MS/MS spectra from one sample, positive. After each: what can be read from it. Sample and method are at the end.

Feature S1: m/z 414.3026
414.302 298 C26H40NO3+ (precursor)
396.290 123 C26H38NO2+ loss of H2O
386.310 108
369.300 223
368.296 637 C25H38NO+ loss of CH2O2
300.238 121
208.133 132 C12H18NO2+
195.120 139
194.118 999 C11H16NO2+
189.164 105 C14H21+
161.137 83
138.056 210 C7H8NO2+
119.088 146
107.090 79
Interpretation: Composition C26H40NO3+; not identified further. Estimated probability 0.99. Elutes at 9.9 min.

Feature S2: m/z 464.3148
464.316 999 C28H43NNaO3+ (precursor)
189.165 33 C14H21+
137.058 73
Interpretation: Composition C28H43NNaO3+; not identified further. This ion alone may not settle the call. Estimated probability 0.97. Elutes at 9.6 min.

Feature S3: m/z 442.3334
424.323 139 C28H42NO2+ loss of H2O
233.191 112 C16H25O+
223.152 172
222.150 999 C13H20NO2+
216.184 62
215.180 340 C16H23+
190.168 124
189.165 779 C14H21+
166.087 409 C9H12NO2+
161.133 75 C12H17+
159.118 97 C12H15+
145.101 66 C11H13+
133.101 104 C10H13+
119.086 527 C9H11+
Interpretation: Composition C28H44NO3+; not identified further. Estimated probability 0.99. Elutes at 9.7 min.

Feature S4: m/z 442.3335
442.333 119 C28H44NO3+ (precursor)
425.326 135
424.322 398 C28H42NO2+ loss of H2O
233.191 164 C16H25O+
223.153 149
222.150 999 C13H20NO2+
215.180 447 C16H23+
190.169 152
189.164 911 C14H21+
166.087 379 C9H12NO2+
159.117 132 C12H15+
149.096 165 C10H13O+
133.102 144 C10H13+
119.086 514 C9H11+
Interpretation: Composition C28H44NO3+; not identified further. Estimated probability 0.99. Elutes at 9.6 min.

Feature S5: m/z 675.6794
339.347 264
338.343 999 C22H44NO+
322.320 58
321.317 224 C22H41O+
304.309 30
303.306 131 C22H39+
184.171 29
149.133 37
142.123 30
135.117 37
128.108 37
114.092 28
111.118 32
97.102 35
Interpretation: Composition C44H87N2O2+; not identified further. Class: Fatty Acyls. Estimated probability 0.99. Elutes at 9.8 min.

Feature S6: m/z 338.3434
338.343 999 C22H44NO+ (precursor)
321.317 440 C22H41O+ loss of NH3
303.305 405 C22H39+ loss of H2O + NH3
149.133 595 C11H17+
139.112 394 C9H15O+
135.118 802 C10H15+
121.102 570 C9H13+
114.092 494 C6H12NO+
111.081 421 C7H11O+
107.086 487 C8H11+
100.076 390 C5H10NO+
97.102 627 C7H13+
95.086 407 C7H11+
83.086 472 C6H11+
Interpretation: [M+H]+ of FA 22:1 amide, C22H43NO; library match, given at the level the spectrum supports. The chain is known only by its carbons and double bonds. Belongs to fatty acid amide. Elutes at 9.7 min.

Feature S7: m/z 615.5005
615.501 999 C39H67O5+ (precursor)
598.492 104
597.490 217 C39H65O4+ loss of H2O
337.275 362 C21H37O3+
335.259 338 C21H35O3+
261.221 194 C18H29O+
177.055 129 C10H9O3+
149.133 92 C11H17+
147.117 79 C11H15+
135.117 101 C10H15+
133.102 79 C10H13+
123.117 77 C9H15+
109.102 114 C8H13+
95.086 87 C7H11+
Interpretation: Tentative composition C39H67O5+. Elutes at 9.9 min.

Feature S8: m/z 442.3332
442.331 365 C28H44NO3+ (precursor)
439.511 443
425.323 360
424.324 999 C28H42NO2+ loss of H2O
248.166 287 C15H22NO2+
233.193 269
222.150 615 C13H20NO2+
215.179 377
189.164 412 C14H21+
166.086 202 C9H12NO2+
159.117 218 C12H15+
149.098 269
133.101 237 C10H13+
109.103 209
Interpretation: Composition C28H44NO3+; not identified further. Estimated probability 0.99. Elutes at 9.6 min.

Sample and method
Source given for the study: food metagenome
Instrument: maXis
Study design: Untargeted metabolomics survey of many fruits, vegetables and herbs as part of the Global FoodOmics project. Each food item is extracted with ethanol and profiled by LC-MS/MS, with solvent blanks between samples.
Preparation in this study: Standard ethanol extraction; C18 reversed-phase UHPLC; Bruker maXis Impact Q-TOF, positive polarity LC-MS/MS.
Extract: ethanol
Material: raw ginger
Method: C18 RP-UHPLC, positive mode LC-MS/MS, Bruker maXis Impact
Dataset: GFOP - Food - Plate2 fruit vegetable
Tags: Global FoodOmics, GFOP, Food, fruit, vegetable, microbiome
